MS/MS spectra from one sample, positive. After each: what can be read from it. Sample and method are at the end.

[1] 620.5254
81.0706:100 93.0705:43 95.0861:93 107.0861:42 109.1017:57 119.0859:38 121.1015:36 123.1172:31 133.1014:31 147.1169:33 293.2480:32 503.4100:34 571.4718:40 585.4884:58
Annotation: Best ion formula, uncertain: C38H70NO5+. (p = 0.65). Elutes at 721 s.
Peaks: 81.0706 = C6H9+ | 93.0705 = C7H9+ | 95.0861 = C7H11+ | 107.0861 = C8H11+ | 109.1017 = C8H13+ | 119.0859 = C9H11+ | 121.1015 = C9H13+ | 123.1172 = C9H15+ | 133.1014 = C10H13+ | 147.1169 = C11H15+ | 293.2480 = C19H33O2+ | 503.4100 = C32H55O4+ | 571.4718 = C37H63O4+ loss of CH7NO | 585.4884 = C38H65O4+ loss of H2O + NH3

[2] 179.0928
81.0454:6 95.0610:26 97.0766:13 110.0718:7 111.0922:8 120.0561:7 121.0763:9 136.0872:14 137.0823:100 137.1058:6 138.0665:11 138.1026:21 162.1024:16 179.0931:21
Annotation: Ion formula C8H11N4O+; adduct and structure open. (p = 0.96). Elutes at 736 s.
Peaks: 81.0454 = C4H5N2+ loss of C4H6N2O | 95.0610 = C5H7N2+ loss of C3H4N2O | 97.0766 = C5H9N2+ loss of C3H2N2O | 110.0718 = C5H8N3+ loss of C3H3NO | 111.0922 = C6H11N2+ loss of C2N2O | 120.0561 = C6H6N3+ loss of C2H5NO | 121.0763 = C7H9N2+ loss of CH2N2O | 136.0872 = C7H10N3+ loss of HNCO | 137.0823 = C6H9N4+ loss of C2H2O | 138.0665 = C6H8N3O+ loss of C2H3N | 179.0931 = C8H11N4O+ precursor

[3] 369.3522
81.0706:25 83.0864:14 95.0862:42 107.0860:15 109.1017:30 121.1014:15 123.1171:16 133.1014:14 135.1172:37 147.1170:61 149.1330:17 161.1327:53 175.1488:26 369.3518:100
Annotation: Ion formula C27H45+; adduct and structure open. (p = 1.00). Elutes at 760 s.
Peaks: 81.0706 = C6H9+ | 83.0864 = C6H11+ | 95.0862 = C7H11+ | 107.0860 = C8H11+ | 109.1017 = C8H13+ | 121.1014 = C9H13+ | 123.1171 = C9H15+ | 133.1014 = C10H13+ | 135.1172 = C10H15+ | 147.1170 = C11H15+ | 149.1330 = C11H17+ | 161.1327 = C12H17+ | 175.1488 = C13H19+ | 369.3518 = C27H45+ precursor

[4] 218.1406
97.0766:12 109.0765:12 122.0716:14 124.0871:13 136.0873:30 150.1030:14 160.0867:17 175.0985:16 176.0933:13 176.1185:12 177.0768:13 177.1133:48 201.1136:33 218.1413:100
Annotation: Ion formula C11H16N5+; adduct and structure open. This ion alone may not settle the call. (p = 0.95). Elutes at 814 s.
Peaks: 97.0766 = C5H9N2+ | 109.0765 = C6H9N2+ | 122.0716 = C6H8N3+ loss of C5H8N2 | 124.0871 = C6H10N3+ loss of C5H6N2 | 136.0873 = C7H10N3+ loss of C4H6N2 | 150.1030 = C8H12N3+ loss of C3H4N2 | 160.0867 = C9H10N3+ loss of C2H6N2 | 175.0985 = C9H11N4+ loss of C2H5N | 176.0933 = C8H10N5+ loss of C3H6 | 176.1185 = C10H14N3+ loss of CH2N2 | 201.1136 = C11H13N4+ loss of NH3 | 218.1413 = C11H16N5+ precursor

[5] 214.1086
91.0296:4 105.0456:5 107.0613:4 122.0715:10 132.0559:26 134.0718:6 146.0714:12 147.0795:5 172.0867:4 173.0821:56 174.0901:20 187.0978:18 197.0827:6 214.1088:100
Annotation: Ion formula C11H12N5+; adduct and structure open. (p = 1.00). Elutes at 816 s.
Peaks: 91.0296 = C5H3N2+ | 105.0456 = C6H5N2+ | 107.0613 = C6H7N2+ | 122.0715 = C6H8N3+ loss of C5H4N2 | 132.0559 = C7H6N3+ loss of C4H6N2 | 134.0718 = C7H8N3+ loss of C4H4N2 | 146.0714 = C8H8N3+ loss of C3H4N2 | 172.0867 = C10H10N3+ loss of CH2N2 | 173.0821 = C9H9N4+ loss of C2H3N | 174.0901 = C9H10N4+• | 187.0978 = C10H11N4+ loss of HCN | 197.0827 = C11H9N4+ loss of NH3 | 214.1088 = C11H12N5+ precursor

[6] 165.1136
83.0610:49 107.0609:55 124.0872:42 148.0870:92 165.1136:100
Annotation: Ion formula C8H13N4+; adduct and structure open. (p = 1.00). Elutes at 828 s.
Peaks: 83.0610 = C4H7N2+ loss of C4H6N2 | 107.0609 = C6H7N2+ loss of C2H6N2 | 124.0872 = C6H10N3+ loss of C2H3N | 148.0870 = C8H10N3+ loss of NH3 | 165.1136 = C8H13N4+ precursor

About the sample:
Organism or sample type: Mus musculus
Mass spectrometer: Q Exactive
Study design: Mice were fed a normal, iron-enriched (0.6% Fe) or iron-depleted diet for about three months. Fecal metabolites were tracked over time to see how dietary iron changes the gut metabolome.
This injection: extract: methanol-water (4:1); time: day 75; material: feces; treatment: iron-enriched diet (0.6% Fe); method: C18 reverse phase, positive ESI, Q Exactive; health: healthy
Project: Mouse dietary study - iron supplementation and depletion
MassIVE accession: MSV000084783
